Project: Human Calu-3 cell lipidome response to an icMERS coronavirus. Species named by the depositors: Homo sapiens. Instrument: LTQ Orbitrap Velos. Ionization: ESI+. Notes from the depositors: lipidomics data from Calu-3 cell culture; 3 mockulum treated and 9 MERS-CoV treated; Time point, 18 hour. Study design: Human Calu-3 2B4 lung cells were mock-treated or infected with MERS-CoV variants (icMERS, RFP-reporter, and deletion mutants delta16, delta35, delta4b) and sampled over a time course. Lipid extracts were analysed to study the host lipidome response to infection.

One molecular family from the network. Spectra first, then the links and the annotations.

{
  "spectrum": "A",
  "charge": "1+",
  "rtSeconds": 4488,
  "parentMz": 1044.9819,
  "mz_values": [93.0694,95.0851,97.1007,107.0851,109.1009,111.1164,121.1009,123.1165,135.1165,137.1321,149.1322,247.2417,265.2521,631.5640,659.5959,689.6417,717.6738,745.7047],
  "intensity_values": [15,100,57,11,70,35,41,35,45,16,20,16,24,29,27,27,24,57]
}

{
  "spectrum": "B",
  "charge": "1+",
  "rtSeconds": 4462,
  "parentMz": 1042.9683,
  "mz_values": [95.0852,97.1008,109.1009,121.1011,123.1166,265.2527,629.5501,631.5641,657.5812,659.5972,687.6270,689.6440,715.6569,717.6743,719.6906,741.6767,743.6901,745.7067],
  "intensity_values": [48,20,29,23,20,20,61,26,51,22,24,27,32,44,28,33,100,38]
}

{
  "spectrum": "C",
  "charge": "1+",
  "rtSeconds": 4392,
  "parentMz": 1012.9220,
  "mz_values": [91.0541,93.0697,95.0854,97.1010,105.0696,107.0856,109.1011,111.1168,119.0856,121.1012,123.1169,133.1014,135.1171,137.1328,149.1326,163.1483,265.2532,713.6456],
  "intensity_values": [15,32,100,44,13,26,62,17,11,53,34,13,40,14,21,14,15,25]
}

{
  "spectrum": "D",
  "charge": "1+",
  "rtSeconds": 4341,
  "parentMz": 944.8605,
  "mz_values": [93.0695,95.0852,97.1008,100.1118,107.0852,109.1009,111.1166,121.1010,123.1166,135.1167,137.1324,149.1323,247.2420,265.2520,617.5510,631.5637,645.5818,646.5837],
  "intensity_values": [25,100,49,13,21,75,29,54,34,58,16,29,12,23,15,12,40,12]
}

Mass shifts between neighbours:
A vs D: delta m/z 100.1215, +C7H16
A vs C: delta m/z 32.0599, +C2H8
A vs B: delta m/z 2.0137, +H2

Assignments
A: Peaks explained: 109.1009 C8H13+, 95.0851 C7H11+. Ion formula probably C67H130NO6+.
D: The ion is C60H114NO6+. Class: Glycerolipids.
C: Main product ions: 121.1012 C9H13+, 109.1011 C8H13+, 97.1010 C7H13+, 95.0854 C7H11+. triacylglycerol; TG 62:4; C65H118O6; [M+NH4]+. Only the total of carbons and double bonds is known.
B: Ion formula probably C67H128NO6+.
